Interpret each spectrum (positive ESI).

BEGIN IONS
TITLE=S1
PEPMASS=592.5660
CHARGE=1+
310.310 6 C20H40NO+
282.278 7 C18H36NO+
280.263 9 C18H34NO+
265.272 8
264.268 48 C18H34N+
263.256 15
262.253 100 C18H32N+
250.253 9 C17H32N+
236.238 9 C16H30N+
133.086 11
126.067 10
95.086 6 C7H11+
89.060 24
87.044 6 C4H7O2+
82.066 6 C5H8N+
81.070 7 C6H9+
71.086 6 C5H11+
57.070 6 C4H9+
END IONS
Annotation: ceramide; Cer 38:2;O2; C38H73NO3; [M+H]+. RT 340 s.

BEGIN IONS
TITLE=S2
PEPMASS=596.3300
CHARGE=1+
447.347 3
283.175 4
239.149 4 C10H23O6+
195.123 4 C8H19O5+
177.112 9
175.097 3
166.058 8
165.055 100 C9H9O3+
134.089 3
133.086 41
131.070 5 C6H11O3+
126.022 3
121.029 16 C7H5O2+
113.060 4 C6H9O2+
90.063 4
89.060 80 C4H9O2+
87.044 28 C4H7O2+
73.029 6 C3H5O2+
END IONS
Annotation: Ion C27H50NO13+, likely [M+NH4]+ of C27H46O13; structure open. Class: Benzene and substituted derivatives. RT 154 s.

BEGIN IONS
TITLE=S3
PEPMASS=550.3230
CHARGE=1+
501.270 6 C25H41O10+ loss of CH7NO
325.164 4
295.154 4
281.138 10 C15H21O5+
237.112 18 C13H17O4+
219.102 6 C13H15O3+
193.086 11 C11H13O3+
177.112 8
175.076 17 C11H11O2+
164.079 9
163.076 100 C10H11O2+
157.065 7 C11H9O+
149.060 21 C9H9O2+
133.086 33
132.053 4
131.049 51 C9H7O+
89.060 55 C4H9O2+
87.044 4 C4H7O2+
END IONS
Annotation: Ion C26H48NO11+, likely [M+NH4]+ of C26H44O11; structure open. Class: Benzene and substituted derivatives. RT 174 s.

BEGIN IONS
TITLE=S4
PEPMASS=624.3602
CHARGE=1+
193.086 3
177.112 3
150.063 9
149.060 100 C9H9O2+
133.086 16
105.034 7 C7H5O+
89.060 28 C4H9O2+
87.044 6 C4H7O2+
END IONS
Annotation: Ion C29H54NO13+, likely [M+NH4]+ of C29H50O13; structure open. RT 173 s.
Candidates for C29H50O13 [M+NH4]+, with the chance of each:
- O=C(OCCOCCOCCOCCOCCOCCOCCOCCOCCOCCOCCO)c1ccccc1 (in silico) 0.21
- other 0.79

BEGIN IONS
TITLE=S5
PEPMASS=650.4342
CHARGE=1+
283.175 2
239.149 2
195.123 2
177.112 15
175.097 3
134.089 3
133.086 59
131.070 4 C6H11O3+
90.063 4
89.060 100 C4H9O2+
87.044 16 C4H7O2+
69.070 3
END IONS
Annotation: Ion C29H64NO14+, likely [M+NH4]+ of C29H60O14; structure open. Class: Organooxygen compounds. RT 153 s.

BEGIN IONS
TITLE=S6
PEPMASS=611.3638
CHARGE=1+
611.362 23 C27H56NaO13+ precursor
447.347 3
283.173 6
239.149 6 C10H23O6+
195.123 6 C8H19O5+
177.112 12
175.097 3
147.081 3
134.089 4
133.086 53
131.070 7 C6H11O3+
121.065 4
113.060 5 C6H9O2+
107.049 4 C7H7O+
90.063 5
89.060 100 C4H9O2+
87.044 35 C4H7O2+
73.029 8 C3H5O2+
END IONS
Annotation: Ion C27H56NaO13+, likely [M+Na]+ of C27H56O13; structure open. Class: Organooxygen compounds. Another ion of the same compound would help confirm this. RT 152 s.

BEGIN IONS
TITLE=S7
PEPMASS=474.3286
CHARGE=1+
457.301 2
327.201 3
283.175 4 C12H27O7+
239.149 5 C10H23O6+
221.139 2
195.123 4 C8H19O5+
177.112 15
175.133 2
151.097 2
134.089 4
133.086 61
131.070 3
107.070 2
90.063 4
89.060 100 C4H9O2+
87.044 8 C4H7O2+
69.070 6 C5H9+
END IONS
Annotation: Ion C21H48NO10+, likely [M+NH4]+ of C21H44O10; structure open. Class: Organooxygen compounds. RT 144 s.
Candidates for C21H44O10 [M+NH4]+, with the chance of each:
- CCCOCCOCCOCCOCCOCCOCCOCCOCCOCCO 0.10
- CC(O)COC(C)COC(C)COCCOCCOCCOCCOCCOCCO (in silico) 0.08
- CC(CO)OCC(C)OCC(C)OCCOCCOCCOCCOCCOCCO (in silico) 0.07
- CC(C)OCCOCCOCCOCCOCCOCCOCCOCCOCCO 0.03
- other 0.72

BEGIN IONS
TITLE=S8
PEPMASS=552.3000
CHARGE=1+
447.347 2
283.175 2
239.149 3
195.123 3
177.112 7
175.097 2
166.058 9
165.055 100 C9H9O3+
133.086 31
131.070 4
121.028 15 C7H5O2+
113.060 3
90.063 2
89.060 59 C4H9O2+
87.044 21 C4H7O2+
73.029 4 C3H5O2+
END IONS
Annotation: Ion C25H46NO12+, likely [M+NH4]+ of C25H42O12; structure open. Class: Benzene and substituted derivatives. RT 152 s.
Candidates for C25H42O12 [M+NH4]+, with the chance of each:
- O=C(OCCOCCOCCOCCOCCOCCOCCOCCOCCO)c1ccccc1O (in silico) 0.15
- O=C(OCCOCCOCCOCCOCCOCCOCCOCCOCCO)c1ccc(O)cc1 0.10
- other 0.75

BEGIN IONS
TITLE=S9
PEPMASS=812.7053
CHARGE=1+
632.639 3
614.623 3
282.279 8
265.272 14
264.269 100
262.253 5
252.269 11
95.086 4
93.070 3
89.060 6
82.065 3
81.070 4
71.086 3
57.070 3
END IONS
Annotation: Unknown. RT 344 s.

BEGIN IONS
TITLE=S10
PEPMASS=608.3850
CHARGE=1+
590.588 3
282.279 4
268.263 4 C17H34NO+
265.272 7
264.268 39 C18H34N+
254.247 4
252.268 4 C17H34N+
251.257 5
250.253 33 C17H32N+
236.238 28 C16H30N+
177.112 14
171.138 4 C10H19O2+
133.086 57
131.071 4 C6H11O3+
90.063 4
89.060 100 C4H9O2+
87.044 12 C4H7O2+
82.065 5
END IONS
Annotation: Composition C26H58NO14+; not identified further. Class: Organooxygen compounds. RT 352 s.

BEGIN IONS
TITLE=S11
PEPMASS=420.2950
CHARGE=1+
367.249 21 C21H35O5+ loss of 2 H2O + NH3
293.211 39 C18H29O3+
285.169 25
275.200 21 C18H27O2+
229.144 100 C12H21O4+
227.128 18 C12H19O4+
211.133 16 C12H19O3+
193.122 31 C12H17O2+
173.118 42 C9H17O3+
155.107 20 C9H15O2+
125.096 20 C8H13O+
109.101 39 C8H13+
95.086 27 C7H11+
89.060 17 C4H9O2+
83.086 15 C6H11+
81.070 15 C6H9+
71.086 20 C5H11+
67.055 20 C5H7+
END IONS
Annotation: Ion C21H42NO7+, likely [M+NH4]+ of C21H38O7; structure open. Class: Fatty Acyls. RT 181 s.

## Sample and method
Sample origin: Homo sapiens
Mass spectrometer: Q Exactive
Material: feces
Extract: ethanol-water (9:1)
Method: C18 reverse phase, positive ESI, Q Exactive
